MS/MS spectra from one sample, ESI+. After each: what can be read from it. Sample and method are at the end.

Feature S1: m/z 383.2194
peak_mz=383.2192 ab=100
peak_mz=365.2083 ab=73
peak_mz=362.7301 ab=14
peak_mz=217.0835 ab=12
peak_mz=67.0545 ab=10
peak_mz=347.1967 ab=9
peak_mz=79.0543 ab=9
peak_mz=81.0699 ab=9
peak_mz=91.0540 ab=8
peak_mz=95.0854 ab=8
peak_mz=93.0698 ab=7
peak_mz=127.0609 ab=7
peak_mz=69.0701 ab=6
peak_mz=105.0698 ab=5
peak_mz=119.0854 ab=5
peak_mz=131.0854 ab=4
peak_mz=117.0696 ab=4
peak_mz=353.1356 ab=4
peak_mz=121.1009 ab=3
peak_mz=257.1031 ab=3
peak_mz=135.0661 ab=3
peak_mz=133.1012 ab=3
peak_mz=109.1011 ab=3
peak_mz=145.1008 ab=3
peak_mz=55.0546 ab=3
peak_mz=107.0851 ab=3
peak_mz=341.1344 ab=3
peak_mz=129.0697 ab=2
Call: Ion C22H32NaO4+, likely [M+Na]+ of C22H32O4; structure open. Observed at 5.5 min.
Chance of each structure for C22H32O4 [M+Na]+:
Iloprost, CC#CCC(C)C(O)C=CC1C(O)CC2CC(=CCCCC(=O)O)CC21 (14%)
not listed (86%)
Fragment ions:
m/z 383.2192 C22H32NaO4+ precursor
m/z 365.2083 C22H30NaO3+ loss of H2O
m/z 217.0835 C11H14NaO3+ loss of C11H18O
m/z 145.1008 C11H13+
m/z 133.1012 C10H13+
m/z 131.0854 C10H11+
m/z 119.0854 C9H11+
m/z 117.0696 C9H9+
m/z 109.1011 C8H13+
m/z 105.0698 C8H9+
m/z 95.0854 C7H11+
m/z 93.0698 C7H9+
m/z 91.0540 C7H7+
m/z 81.0699 C6H9+
m/z 79.0543 C6H7+
m/z 69.0701 C5H9+
m/z 67.0545 C5H7+
m/z 55.0546 C4H7+

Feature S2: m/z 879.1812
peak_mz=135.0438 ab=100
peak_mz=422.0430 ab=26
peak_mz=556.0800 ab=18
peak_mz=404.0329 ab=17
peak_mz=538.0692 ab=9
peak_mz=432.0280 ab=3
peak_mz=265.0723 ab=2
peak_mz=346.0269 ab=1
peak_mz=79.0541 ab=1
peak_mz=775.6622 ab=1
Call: Unassigned. Observed at 5.7 min.

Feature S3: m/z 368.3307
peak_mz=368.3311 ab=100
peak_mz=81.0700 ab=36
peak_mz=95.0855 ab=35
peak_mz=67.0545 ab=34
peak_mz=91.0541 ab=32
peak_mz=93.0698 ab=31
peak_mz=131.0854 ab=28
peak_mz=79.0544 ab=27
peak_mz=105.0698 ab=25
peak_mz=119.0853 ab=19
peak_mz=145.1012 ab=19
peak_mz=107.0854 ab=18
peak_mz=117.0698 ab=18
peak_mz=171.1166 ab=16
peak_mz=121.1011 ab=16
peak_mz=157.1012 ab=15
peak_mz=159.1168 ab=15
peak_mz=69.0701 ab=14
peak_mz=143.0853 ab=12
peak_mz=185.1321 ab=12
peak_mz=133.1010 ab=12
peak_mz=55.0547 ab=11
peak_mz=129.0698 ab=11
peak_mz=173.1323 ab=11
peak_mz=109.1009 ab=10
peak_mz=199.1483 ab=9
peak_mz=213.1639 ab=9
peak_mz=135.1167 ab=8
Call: Tentative composition C26H42N+. Observed at 5.4 min.
Fragment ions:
m/z 368.3311 C26H42N+ precursor
m/z 213.1639 C16H21+ loss of C10H21N
m/z 199.1483 C15H19+ loss of C11H23N
m/z 185.1321 C14H17+ loss of C12H25N
m/z 173.1323 C13H17+ loss of C13H25N
m/z 171.1166 C13H15+ loss of C13H27N
m/z 159.1168 C12H15+
m/z 157.1012 C12H13+
m/z 145.1012 C11H13+
m/z 143.0853 C11H11+
m/z 135.1167 C10H15+
m/z 133.1010 C10H13+
m/z 131.0854 C10H11+
m/z 129.0698 C10H9+
m/z 119.0853 C9H11+
m/z 117.0698 C9H9+
m/z 109.1009 C8H13+
m/z 107.0854 C8H11+
m/z 105.0698 C8H9+
m/z 95.0855 C7H11+
m/z 93.0698 C7H9+
m/z 91.0541 C7H7+
m/z 81.0700 C6H9+
m/z 79.0544 C6H7+
m/z 69.0701 C5H9+
m/z 67.0545 C5H7+
m/z 55.0547 C4H7+

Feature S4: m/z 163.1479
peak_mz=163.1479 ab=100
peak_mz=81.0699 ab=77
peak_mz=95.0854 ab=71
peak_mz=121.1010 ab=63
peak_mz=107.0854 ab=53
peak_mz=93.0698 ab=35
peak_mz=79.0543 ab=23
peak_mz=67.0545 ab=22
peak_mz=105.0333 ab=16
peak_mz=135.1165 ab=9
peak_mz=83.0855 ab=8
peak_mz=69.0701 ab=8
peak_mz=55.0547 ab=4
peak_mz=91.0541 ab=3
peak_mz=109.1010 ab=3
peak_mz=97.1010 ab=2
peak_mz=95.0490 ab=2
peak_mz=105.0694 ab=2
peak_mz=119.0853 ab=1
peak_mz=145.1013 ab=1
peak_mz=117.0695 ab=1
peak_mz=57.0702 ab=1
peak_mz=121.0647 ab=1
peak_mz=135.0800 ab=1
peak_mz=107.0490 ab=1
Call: The ion is C12H19+. Observed at 5.5 min.
Fragment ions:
m/z 163.1479 C12H19+ precursor
m/z 135.1165 C10H15+ loss of C2H4
m/z 107.0854 C8H11+ loss of C4H8
m/z 95.0854 C7H11+ loss of C5H8
m/z 93.0698 C7H9+ loss of C5H10
m/z 91.0541 C7H7+ loss of C5H12
m/z 83.0855 C6H11+ loss of C6H8
m/z 81.0699 C6H9+ loss of C6H10
m/z 79.0543 C6H7+ loss of C6H12
m/z 69.0701 C5H9+ loss of C7H10
m/z 67.0545 C5H7+ loss of C7H12
m/z 55.0547 C4H7+ loss of C8H12

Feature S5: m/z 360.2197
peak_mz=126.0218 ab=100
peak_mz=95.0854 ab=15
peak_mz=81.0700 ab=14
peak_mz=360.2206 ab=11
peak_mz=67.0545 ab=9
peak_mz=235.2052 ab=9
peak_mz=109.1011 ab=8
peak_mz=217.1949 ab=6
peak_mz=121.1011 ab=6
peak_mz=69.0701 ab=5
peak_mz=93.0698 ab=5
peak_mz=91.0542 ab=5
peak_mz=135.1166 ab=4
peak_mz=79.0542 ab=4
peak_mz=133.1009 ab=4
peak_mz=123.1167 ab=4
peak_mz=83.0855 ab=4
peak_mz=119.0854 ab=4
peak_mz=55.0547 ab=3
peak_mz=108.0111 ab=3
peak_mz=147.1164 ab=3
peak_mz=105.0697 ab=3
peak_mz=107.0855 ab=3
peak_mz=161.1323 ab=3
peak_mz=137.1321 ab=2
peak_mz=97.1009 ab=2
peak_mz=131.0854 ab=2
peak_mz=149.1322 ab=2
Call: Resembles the [M+H]+ spectrum of FA 18:2 amide of taurine (m/z 388.2516); the precursor differs by -C2H4. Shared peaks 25, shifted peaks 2. Formula C18H33NO4S, [M+H]+. Probably C2H4 fewer (chain two carbons shorter); the site is not known. Observed at 5.6 min.
Fragment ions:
m/z 360.2206 C18H34NO4S+ precursor
m/z 235.2052 C16H27O+ loss of C2H7NO3S
m/z 217.1949 C16H25+ loss of C2H9NO4S
m/z 161.1323 C12H17+ loss of C6H17NO4S
m/z 149.1322 C11H17+
m/z 147.1164 C11H15+
m/z 137.1321 C10H17+
m/z 135.1166 C10H15+
m/z 133.1009 C10H13+
m/z 126.0218 C2H8NO3S+
m/z 123.1167 C9H15+
m/z 119.0854 C9H11+
m/z 109.1011 C8H13+
m/z 108.0111 C2H6NO2S+
m/z 107.0855 C8H11+
m/z 105.0697 C8H9+
m/z 97.1009 C7H13+
m/z 95.0854 C7H11+
m/z 93.0698 C7H9+
m/z 91.0542 C7H7+
m/z 83.0855 C6H11+
m/z 81.0700 C6H9+
m/z 79.0542 C6H7+
m/z 69.0701 C5H9+
m/z 67.0545 C5H7+
m/z 55.0547 C4H7+

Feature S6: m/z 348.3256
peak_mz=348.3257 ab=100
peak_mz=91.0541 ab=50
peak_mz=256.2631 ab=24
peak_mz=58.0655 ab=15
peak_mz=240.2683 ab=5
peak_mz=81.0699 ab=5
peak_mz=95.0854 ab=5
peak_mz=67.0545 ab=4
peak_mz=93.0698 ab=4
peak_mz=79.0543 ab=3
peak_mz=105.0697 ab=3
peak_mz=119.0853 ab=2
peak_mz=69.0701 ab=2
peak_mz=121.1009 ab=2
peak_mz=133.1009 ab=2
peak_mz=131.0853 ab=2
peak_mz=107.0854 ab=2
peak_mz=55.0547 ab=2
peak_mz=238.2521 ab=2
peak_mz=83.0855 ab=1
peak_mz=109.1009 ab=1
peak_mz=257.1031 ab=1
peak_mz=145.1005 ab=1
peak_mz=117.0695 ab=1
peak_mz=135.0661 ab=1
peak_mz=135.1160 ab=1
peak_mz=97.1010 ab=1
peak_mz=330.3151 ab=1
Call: The ion is C23H42NO+. Likely class: Benzene and substituted derivatives. Observed at 5.3 min.
Fragment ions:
m/z 348.3257 C23H42NO+ precursor
m/z 256.2631 C16H34NO+ loss of C7H8
m/z 240.2683 C16H34N+ loss of C7H8O
m/z 119.0853 C9H11+
m/z 105.0697 C8H9+
m/z 95.0854 C7H11+
m/z 93.0698 C7H9+
m/z 91.0541 C7H7+
m/z 81.0699 C6H9+
m/z 79.0543 C6H7+
m/z 69.0701 C5H9+
m/z 67.0545 C5H7+
m/z 58.0655 C3H8N+

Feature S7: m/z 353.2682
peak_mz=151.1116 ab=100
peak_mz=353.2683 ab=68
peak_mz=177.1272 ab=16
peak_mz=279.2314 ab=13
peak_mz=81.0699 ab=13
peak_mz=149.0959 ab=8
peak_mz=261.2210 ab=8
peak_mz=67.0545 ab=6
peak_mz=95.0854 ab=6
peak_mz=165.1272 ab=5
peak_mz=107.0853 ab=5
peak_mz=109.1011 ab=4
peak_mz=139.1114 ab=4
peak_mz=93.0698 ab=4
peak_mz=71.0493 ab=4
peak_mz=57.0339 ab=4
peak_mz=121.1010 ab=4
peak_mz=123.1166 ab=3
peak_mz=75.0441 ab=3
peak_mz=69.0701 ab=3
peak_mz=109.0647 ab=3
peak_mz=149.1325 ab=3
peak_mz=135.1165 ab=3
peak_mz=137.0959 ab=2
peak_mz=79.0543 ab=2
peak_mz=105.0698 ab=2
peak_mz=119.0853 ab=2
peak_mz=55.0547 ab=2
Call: The ion is C21H37O4+. Observed at 5.6 min.
Fragment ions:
m/z 353.2683 C21H37O4+ precursor
m/z 279.2314 C18H31O2+ loss of C3H6O2
m/z 261.2210 C18H29O+ loss of C3H8O3
m/z 177.1272 C12H17O+ loss of C9H20O3
m/z 165.1272 C11H17O+ loss of C10H20O3
m/z 151.1116 C10H15O+
m/z 149.0959 C10H13O+
m/z 139.1114 C9H15O+
m/z 109.1011 C8H13+
m/z 107.0853 C8H11+
m/z 95.0854 C7H11+
m/z 93.0698 C7H9+
m/z 81.0699 C6H9+
m/z 71.0493 C4H7O+
m/z 67.0545 C5H7+

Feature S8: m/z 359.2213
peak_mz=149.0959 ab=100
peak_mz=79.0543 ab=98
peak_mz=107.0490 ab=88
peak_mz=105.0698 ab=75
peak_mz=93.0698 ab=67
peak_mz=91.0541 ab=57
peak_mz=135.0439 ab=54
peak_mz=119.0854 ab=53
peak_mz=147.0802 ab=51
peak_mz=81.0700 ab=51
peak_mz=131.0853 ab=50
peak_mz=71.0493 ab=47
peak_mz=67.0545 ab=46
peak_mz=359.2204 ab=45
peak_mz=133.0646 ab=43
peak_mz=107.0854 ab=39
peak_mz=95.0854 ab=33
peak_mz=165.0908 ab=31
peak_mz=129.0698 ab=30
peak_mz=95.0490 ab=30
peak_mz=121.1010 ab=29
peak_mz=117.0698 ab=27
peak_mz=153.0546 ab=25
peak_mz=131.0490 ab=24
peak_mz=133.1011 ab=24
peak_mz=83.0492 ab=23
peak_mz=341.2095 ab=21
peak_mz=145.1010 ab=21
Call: Ion C22H31O4+, likely [M+H]+ of C22H30O4; structure open. Observed at 5.4 min.
Chance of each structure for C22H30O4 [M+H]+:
Canrenoic acid, CC12CCC(=O)C=C1C=CC1C2CCC2(C)C1CCC2(O)CCC(=O)O (22%)
13-epi-13-J4-NeuroP, CCC1C(=O)C=CC1C=CC(O)CC=CCC=CCC=CCCC(=O)O (4%)
not listed (74%)
Fragment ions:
m/z 359.2204 C22H31O4+ precursor
m/z 165.0908 C10H13O2+ loss of C12H18O2
m/z 153.0546 C8H9O3+
m/z 149.0959 C10H13O+
m/z 147.0802 C10H11O+
m/z 145.1010 C11H13+
m/z 135.0439 C8H7O2+
m/z 133.1011 C10H13+
m/z 133.0646 C9H9O+
m/z 131.0853 C10H11+
m/z 131.0490 C9H7O+
m/z 129.0698 C10H9+
m/z 119.0854 C9H11+
m/z 117.0698 C9H9+
m/z 107.0854 C8H11+
m/z 107.0490 C7H7O+
m/z 105.0698 C8H9+
m/z 95.0854 C7H11+
m/z 95.0490 C6H7O+
m/z 93.0698 C7H9+
m/z 91.0541 C7H7+
m/z 83.0492 C5H7O+
m/z 81.0700 C6H9+
m/z 79.0543 C6H7+
m/z 71.0493 C4H7O+
m/z 67.0545 C5H7+

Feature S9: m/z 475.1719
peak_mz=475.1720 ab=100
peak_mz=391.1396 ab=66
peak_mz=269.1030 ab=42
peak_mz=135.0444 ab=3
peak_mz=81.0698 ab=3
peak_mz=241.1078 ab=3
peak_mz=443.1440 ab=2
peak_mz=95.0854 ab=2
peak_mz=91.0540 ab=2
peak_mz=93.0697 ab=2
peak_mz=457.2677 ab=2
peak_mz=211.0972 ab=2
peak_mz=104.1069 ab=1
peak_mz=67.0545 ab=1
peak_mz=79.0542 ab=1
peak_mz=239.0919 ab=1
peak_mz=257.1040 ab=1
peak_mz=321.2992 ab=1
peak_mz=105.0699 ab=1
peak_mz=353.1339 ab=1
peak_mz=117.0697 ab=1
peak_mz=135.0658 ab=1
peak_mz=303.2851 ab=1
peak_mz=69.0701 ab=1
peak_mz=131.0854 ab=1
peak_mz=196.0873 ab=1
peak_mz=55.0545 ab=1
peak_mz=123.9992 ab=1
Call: Unassigned. Observed at 5.5 min.

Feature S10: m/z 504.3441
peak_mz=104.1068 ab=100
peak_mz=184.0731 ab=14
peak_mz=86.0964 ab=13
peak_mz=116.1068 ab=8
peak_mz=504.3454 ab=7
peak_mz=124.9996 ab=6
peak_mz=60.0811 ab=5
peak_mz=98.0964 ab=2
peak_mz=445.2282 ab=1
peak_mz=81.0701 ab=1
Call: Ion C26H51NO6P+, likely [M+H]+ of C26H50NO6P; structure open. Likely class: Glycerophospholipids. Observed at 5.9 min.
Fragment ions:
m/z 504.3454 C26H51NO6P+ precursor
m/z 184.0731 C5H15NO4P+
m/z 124.9996 C2H6O4P+
m/z 116.1068 C6H14NO+
m/z 104.1068 C5H14NO+
m/z 86.0964 C5H12N+
m/z 60.0811 C3H10N+

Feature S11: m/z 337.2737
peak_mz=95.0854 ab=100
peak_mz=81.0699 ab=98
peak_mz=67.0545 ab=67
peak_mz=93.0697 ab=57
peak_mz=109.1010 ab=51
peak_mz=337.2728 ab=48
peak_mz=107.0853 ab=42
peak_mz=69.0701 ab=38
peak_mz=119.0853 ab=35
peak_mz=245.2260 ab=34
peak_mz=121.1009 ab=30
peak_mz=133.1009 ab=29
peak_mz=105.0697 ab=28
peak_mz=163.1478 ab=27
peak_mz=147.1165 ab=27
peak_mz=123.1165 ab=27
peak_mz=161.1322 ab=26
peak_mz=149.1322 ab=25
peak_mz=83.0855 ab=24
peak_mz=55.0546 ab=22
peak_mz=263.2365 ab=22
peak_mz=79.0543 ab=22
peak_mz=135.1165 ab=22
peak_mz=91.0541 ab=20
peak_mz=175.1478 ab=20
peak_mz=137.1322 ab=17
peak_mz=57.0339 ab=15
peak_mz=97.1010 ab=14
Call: The ion is C21H37O3+. Observed at 5.5 min.
Fragment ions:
m/z 337.2728 C21H37O3+ precursor
m/z 263.2365 C18H31O+ loss of C3H6O2
m/z 245.2260 C18H29+ loss of C3H8O3
m/z 175.1478 C13H19+ loss of C8H18O3
m/z 163.1478 C12H19+ loss of C9H18O3
m/z 161.1322 C12H17+ loss of C9H20O3
m/z 149.1322 C11H17+ loss of C10H20O3
m/z 147.1165 C11H15+ loss of C10H22O3
m/z 137.1322 C10H17+
m/z 135.1165 C10H15+
m/z 133.1009 C10H13+
m/z 123.1165 C9H15+
m/z 119.0853 C9H11+
m/z 109.1010 C8H13+
m/z 107.0853 C8H11+
m/z 105.0697 C8H9+
m/z 97.1010 C7H13+
m/z 95.0854 C7H11+
m/z 93.0697 C7H9+
m/z 91.0541 C7H7+
m/z 83.0855 C6H11+
m/z 81.0699 C6H9+
m/z 79.0543 C6H7+
m/z 69.0701 C5H9+
m/z 67.0545 C5H7+
m/z 57.0339 C3H5O+
m/z 55.0546 C4H7+

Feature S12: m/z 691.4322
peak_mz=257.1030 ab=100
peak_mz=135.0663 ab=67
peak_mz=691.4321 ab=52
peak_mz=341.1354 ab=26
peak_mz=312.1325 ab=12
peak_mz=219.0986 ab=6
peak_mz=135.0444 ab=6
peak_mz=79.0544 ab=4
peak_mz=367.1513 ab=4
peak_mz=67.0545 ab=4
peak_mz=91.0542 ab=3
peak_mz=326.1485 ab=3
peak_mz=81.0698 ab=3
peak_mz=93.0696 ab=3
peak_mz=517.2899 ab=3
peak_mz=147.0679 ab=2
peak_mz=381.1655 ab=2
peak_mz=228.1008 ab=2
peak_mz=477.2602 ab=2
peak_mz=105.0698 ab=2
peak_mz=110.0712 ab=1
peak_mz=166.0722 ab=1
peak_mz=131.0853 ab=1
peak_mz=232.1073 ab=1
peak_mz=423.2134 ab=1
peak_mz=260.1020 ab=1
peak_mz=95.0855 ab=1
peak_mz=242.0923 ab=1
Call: Unknown. Observed at 5.6 min.

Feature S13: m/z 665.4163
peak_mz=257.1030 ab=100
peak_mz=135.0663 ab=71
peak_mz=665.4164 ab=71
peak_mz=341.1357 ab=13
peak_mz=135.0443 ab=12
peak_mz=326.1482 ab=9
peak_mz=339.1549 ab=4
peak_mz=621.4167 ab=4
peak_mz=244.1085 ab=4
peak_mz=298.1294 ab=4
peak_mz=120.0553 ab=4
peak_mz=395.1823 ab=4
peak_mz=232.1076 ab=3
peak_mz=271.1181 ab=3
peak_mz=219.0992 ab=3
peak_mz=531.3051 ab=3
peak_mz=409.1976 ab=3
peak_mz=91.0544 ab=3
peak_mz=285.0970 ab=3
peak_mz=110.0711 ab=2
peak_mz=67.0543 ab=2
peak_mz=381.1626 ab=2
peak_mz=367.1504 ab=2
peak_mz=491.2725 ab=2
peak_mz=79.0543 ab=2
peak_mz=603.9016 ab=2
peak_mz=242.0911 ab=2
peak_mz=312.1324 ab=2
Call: Not annotated. Observed at 5.8 min.

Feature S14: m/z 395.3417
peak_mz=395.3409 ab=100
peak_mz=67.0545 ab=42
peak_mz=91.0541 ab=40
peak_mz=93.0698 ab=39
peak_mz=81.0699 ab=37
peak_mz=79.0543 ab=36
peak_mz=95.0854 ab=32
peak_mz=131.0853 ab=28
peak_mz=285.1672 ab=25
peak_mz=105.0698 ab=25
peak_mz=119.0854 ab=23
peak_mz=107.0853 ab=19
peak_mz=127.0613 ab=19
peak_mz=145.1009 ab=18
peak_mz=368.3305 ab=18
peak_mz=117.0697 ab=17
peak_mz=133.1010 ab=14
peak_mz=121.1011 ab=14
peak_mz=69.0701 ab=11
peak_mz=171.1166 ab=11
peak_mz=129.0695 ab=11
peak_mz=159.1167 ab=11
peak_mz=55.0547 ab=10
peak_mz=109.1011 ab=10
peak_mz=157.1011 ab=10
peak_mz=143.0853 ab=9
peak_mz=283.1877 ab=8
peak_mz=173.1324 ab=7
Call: Level 4: C27H43N2+. Observed at 5.3 min.
Fragment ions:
m/z 395.3409 C27H43N2+ precursor
m/z 368.3305 C26H42N+ loss of HCN
m/z 173.1324 C13H17+
m/z 171.1166 C13H15+
m/z 159.1167 C12H15+
m/z 157.1011 C12H13+
m/z 145.1009 C11H13+
m/z 143.0853 C11H11+
m/z 133.1010 C10H13+
m/z 131.0853 C10H11+
m/z 129.0695 C10H9+
m/z 119.0854 C9H11+
m/z 117.0697 C9H9+
m/z 109.1011 C8H13+
m/z 107.0853 C8H11+
m/z 105.0698 C8H9+
m/z 95.0854 C7H11+
m/z 93.0698 C7H9+
m/z 91.0541 C7H7+
m/z 81.0699 C6H9+
m/z 79.0543 C6H7+
m/z 69.0701 C5H9+
m/z 67.0545 C5H7+
m/z 55.0547 C4H7+

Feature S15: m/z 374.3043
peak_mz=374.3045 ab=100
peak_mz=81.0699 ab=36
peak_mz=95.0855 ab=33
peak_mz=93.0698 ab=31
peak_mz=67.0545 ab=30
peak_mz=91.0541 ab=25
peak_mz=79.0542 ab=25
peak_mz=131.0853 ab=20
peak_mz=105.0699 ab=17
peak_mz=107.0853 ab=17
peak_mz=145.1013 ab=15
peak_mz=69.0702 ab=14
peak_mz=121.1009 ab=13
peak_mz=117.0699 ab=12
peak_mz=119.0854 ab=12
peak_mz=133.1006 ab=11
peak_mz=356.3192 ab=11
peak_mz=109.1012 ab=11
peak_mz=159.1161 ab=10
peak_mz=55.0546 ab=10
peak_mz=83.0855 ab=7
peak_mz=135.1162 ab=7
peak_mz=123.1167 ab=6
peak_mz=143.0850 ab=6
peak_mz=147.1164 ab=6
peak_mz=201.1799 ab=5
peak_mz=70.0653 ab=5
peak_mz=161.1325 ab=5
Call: The ion is C24H40NO2+. Observed at 5.6 min.
Fragment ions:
m/z 374.3045 C24H40NO2+ precursor
m/z 161.1325 C12H17+
m/z 159.1161 C12H15+
m/z 147.1164 C11H15+
m/z 145.1013 C11H13+
m/z 143.0850 C11H11+
m/z 135.1162 C10H15+
m/z 133.1006 C10H13+
m/z 131.0853 C10H11+
m/z 123.1167 C9H15+
m/z 119.0854 C9H11+
m/z 117.0699 C9H9+
m/z 109.1012 C8H13+
m/z 107.0853 C8H11+
m/z 105.0699 C8H9+
m/z 95.0855 C7H11+
m/z 93.0698 C7H9+
m/z 91.0541 C7H7+
m/z 83.0855 C6H11+
m/z 81.0699 C6H9+
m/z 79.0542 C6H7+
m/z 70.0653 C4H8N+
m/z 69.0702 C5H9+
m/z 67.0545 C5H7+
m/z 55.0546 C4H7+

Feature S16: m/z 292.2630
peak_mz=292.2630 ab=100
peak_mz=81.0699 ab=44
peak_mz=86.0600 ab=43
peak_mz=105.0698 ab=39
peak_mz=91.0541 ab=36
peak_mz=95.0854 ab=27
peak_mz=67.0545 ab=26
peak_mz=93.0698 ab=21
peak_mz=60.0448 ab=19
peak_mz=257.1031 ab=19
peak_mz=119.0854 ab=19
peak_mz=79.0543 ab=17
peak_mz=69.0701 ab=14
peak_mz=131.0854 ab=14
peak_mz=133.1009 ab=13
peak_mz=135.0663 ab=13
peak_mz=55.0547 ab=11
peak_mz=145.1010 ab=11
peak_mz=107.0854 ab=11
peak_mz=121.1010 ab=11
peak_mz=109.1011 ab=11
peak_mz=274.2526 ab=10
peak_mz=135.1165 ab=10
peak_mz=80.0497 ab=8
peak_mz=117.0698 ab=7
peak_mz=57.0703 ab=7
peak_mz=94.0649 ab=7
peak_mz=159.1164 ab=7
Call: The ion is C19H34NO+. Observed at 5.7 min.
Fragment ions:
m/z 292.2630 C19H34NO+ precursor
m/z 274.2526 C19H32N+ loss of H2O
m/z 159.1164 C12H15+ loss of C7H19NO
m/z 145.1010 C11H13+ loss of C8H21NO
m/z 135.1165 C10H15+ loss of C9H19NO
m/z 133.1009 C10H13+ loss of C9H21NO
m/z 131.0854 C10H11+ loss of C9H23NO
m/z 119.0854 C9H11+ loss of C10H23NO
m/z 117.0698 C9H9+ loss of C10H25NO
m/z 109.1011 C8H13+ loss of C11H21NO
m/z 107.0854 C8H11+ loss of C11H23NO
m/z 105.0698 C8H9+ loss of C11H25NO
m/z 95.0854 C7H11+ loss of C12H23NO
m/z 94.0649 C6H8N+ loss of C13H26O
m/z 93.0698 C7H9+ loss of C12H25NO
m/z 91.0541 C7H7+
m/z 86.0600 C4H8NO+
m/z 81.0699 C6H9+
m/z 80.0497 C5H6N+
m/z 79.0543 C6H7+
m/z 69.0701 C5H9+
m/z 67.0545 C5H7+
m/z 60.0448 C2H6NO+
m/z 57.0703 C4H9+
m/z 55.0547 C4H7+

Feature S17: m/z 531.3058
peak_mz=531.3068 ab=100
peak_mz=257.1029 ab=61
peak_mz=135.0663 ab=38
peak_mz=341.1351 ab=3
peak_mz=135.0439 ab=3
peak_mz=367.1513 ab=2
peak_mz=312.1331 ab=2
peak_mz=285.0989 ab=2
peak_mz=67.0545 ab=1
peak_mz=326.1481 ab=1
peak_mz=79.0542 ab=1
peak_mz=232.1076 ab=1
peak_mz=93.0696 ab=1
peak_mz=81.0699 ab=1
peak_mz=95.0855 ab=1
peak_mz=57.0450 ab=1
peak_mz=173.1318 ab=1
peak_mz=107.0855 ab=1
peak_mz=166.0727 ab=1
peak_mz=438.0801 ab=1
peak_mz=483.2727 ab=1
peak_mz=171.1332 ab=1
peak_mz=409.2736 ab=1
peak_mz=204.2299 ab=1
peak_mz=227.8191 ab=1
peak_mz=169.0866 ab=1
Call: Not annotated. Observed at 5.7 min.

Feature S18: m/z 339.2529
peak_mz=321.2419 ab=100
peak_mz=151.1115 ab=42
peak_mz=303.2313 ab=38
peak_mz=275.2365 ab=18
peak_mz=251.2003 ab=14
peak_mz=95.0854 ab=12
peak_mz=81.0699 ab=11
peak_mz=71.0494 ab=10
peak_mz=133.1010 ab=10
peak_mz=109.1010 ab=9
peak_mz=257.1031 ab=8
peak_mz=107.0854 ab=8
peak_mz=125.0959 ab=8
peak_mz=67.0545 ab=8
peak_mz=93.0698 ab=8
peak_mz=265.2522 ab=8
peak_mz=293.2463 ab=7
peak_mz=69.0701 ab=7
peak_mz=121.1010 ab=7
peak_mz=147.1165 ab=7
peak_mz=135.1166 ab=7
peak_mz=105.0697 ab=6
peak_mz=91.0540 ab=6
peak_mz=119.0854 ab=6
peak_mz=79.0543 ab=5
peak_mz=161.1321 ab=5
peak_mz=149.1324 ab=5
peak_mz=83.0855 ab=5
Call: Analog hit: FA 18:2;O3 | [M+H-H2O]+ | delta +28.0313 | +C2H4. 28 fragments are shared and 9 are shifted. That gives C20H35O4+. The formula is firmer than the structure. Observed at 5.8 min.
Fragment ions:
m/z 321.2419 C20H33O3+ loss of H2O
m/z 303.2313 C20H31O2+ loss of 2 H2O
m/z 161.1321 C12H17+ loss of C8H18O4
m/z 151.1115 C10H15O+ loss of C10H20O3
m/z 149.1324 C11H17+ loss of C9H18O4
m/z 147.1165 C11H15+ loss of C9H20O4
m/z 135.1166 C10H15+
m/z 133.1010 C10H13+
m/z 125.0959 C8H13O+
m/z 119.0854 C9H11+
m/z 109.1010 C8H13+
m/z 107.0854 C8H11+
m/z 105.0697 C8H9+
m/z 95.0854 C7H11+
m/z 93.0698 C7H9+
m/z 91.0540 C7H7+
m/z 83.0855 C6H11+
m/z 81.0699 C6H9+
m/z 79.0543 C6H7+
m/z 69.0701 C5H9+
m/z 67.0545 C5H7+

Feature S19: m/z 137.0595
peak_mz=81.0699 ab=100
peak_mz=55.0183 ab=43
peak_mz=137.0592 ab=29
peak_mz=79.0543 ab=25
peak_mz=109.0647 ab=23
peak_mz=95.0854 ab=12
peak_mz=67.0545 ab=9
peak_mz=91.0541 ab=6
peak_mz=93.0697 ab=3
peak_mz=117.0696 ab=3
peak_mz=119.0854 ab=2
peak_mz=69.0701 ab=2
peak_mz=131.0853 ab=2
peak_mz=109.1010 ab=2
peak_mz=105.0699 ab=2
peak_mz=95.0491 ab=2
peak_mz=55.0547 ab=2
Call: The ion is C8H9O2+. May be an in-source fragment. Observed at 5.9 min.
Fragment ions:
m/z 137.0592 C8H9O2+ precursor
m/z 109.0647 C7H9O+ loss of CO
m/z 91.0541 C7H7+ loss of CH2O2
m/z 81.0699 C6H9+ loss of C2O2
m/z 79.0543 C6H7+ loss of C2H2O2
m/z 67.0545 C5H7+ loss of C3H2O2
m/z 55.0183 C3H3O+ loss of C5H6O

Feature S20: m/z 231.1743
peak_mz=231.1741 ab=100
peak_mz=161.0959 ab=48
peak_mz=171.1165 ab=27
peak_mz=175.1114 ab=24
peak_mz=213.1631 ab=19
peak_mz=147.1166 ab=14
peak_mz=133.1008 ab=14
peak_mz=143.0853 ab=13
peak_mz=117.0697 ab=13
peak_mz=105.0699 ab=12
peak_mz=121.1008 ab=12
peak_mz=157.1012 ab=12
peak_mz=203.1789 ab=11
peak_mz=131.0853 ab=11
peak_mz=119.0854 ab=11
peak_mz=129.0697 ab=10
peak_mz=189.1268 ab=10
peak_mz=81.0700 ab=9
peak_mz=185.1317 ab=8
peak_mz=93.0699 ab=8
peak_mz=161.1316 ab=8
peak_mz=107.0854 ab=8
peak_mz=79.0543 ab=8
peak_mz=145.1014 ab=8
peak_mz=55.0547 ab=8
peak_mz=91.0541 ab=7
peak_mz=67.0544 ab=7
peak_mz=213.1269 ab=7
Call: The ion is C16H23O+. Observed at 5.9 min.
Fragment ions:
m/z 231.1741 C16H23O+ precursor
m/z 213.1631 C16H21+ loss of H2O
m/z 203.1789 C15H23+ loss of CO
m/z 189.1268 C13H17O+ loss of C3H6
m/z 185.1317 C14H17+ loss of C2H6O
m/z 175.1114 C12H15O+ loss of C4H8
m/z 171.1165 C13H15+ loss of C3H8O
m/z 161.1316 C12H17+ loss of C4H6O
m/z 161.0959 C11H13O+ loss of C5H10
m/z 157.1012 C12H13+ loss of C4H10O
m/z 147.1166 C11H15+ loss of C5H8O
m/z 145.1014 C11H13+ loss of C5H10O
m/z 143.0853 C11H11+ loss of C5H12O
m/z 133.1008 C10H13+ loss of C6H10O
m/z 131.0853 C10H11+ loss of C6H12O
m/z 129.0697 C10H9+ loss of C6H14O
m/z 119.0854 C9H11+ loss of C7H12O
m/z 117.0697 C9H9+ loss of C7H14O
m/z 107.0854 C8H11+ loss of C8H12O
m/z 105.0699 C8H9+ loss of C8H14O
m/z 93.0699 C7H9+ loss of C9H14O
m/z 91.0541 C7H7+ loss of C9H16O
m/z 81.0700 C6H9+ loss of C10H14O
m/z 79.0543 C6H7+ loss of C10H16O
m/z 67.0544 C5H7+ loss of C11H16O
m/z 55.0547 C4H7+ loss of C12H16O

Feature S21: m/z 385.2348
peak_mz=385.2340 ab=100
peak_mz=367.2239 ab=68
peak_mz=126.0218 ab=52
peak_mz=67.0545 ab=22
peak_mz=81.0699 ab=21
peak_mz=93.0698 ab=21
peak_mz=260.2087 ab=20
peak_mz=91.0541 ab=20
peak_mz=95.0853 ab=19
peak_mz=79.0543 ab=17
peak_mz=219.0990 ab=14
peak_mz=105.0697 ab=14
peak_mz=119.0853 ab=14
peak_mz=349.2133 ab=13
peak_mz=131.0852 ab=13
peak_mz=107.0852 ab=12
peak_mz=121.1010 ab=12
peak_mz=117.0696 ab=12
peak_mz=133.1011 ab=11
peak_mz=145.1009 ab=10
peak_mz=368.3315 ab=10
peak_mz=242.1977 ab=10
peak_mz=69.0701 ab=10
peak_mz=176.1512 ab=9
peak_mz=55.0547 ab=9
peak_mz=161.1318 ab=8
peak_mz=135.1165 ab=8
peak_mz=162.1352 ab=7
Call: Ion C22H34NaO4+, likely [M+Na]+ of C22H34O4; structure open. Observed at 5.6 min.
Fragment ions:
m/z 385.2340 C22H34NaO4+ precursor
m/z 367.2239 C22H32NaO3+ loss of H2O
m/z 219.0990 C11H16NaO3+ loss of C11H18O
m/z 161.1318 C12H17+
m/z 145.1009 C11H13+
m/z 135.1165 C10H15+
m/z 133.1011 C10H13+
m/z 131.0852 C10H11+
m/z 119.0853 C9H11+
m/z 117.0696 C9H9+
m/z 107.0852 C8H11+
m/z 105.0697 C8H9+
m/z 95.0853 C7H11+
m/z 93.0698 C7H9+
m/z 91.0541 C7H7+
m/z 81.0699 C6H9+
m/z 79.0543 C6H7+
m/z 69.0701 C5H9+
m/z 67.0545 C5H7+
m/z 55.0547 C4H7+

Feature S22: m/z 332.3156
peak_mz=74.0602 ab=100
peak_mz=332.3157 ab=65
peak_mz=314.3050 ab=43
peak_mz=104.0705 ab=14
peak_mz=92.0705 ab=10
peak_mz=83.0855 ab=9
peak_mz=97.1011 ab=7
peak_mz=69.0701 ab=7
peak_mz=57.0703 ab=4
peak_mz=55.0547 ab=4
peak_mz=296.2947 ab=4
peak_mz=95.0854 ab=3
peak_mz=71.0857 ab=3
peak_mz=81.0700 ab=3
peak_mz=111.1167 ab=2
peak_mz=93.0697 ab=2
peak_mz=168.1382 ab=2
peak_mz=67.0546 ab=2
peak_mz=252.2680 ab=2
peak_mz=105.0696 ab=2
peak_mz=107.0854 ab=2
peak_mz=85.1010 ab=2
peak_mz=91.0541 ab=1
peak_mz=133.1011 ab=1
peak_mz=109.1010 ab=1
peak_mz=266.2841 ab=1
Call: Ion C19H42NO3+, likely [M+H]+ of C19H41NO3; structure open. Observed at 5.8 min.
Fragment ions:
m/z 332.3157 C19H42NO3+ precursor
m/z 314.3050 C19H40NO2+ loss of H2O
m/z 104.0705 C4H10NO2+
m/z 97.1011 C7H13+
m/z 92.0705 C3H10NO2+
m/z 83.0855 C6H11+
m/z 74.0602 C3H8NO+
m/z 69.0701 C5H9+
m/z 57.0703 C4H9+

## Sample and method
Source given for the study: environmental samples
Mass spectrometer: Q Exactive
Method: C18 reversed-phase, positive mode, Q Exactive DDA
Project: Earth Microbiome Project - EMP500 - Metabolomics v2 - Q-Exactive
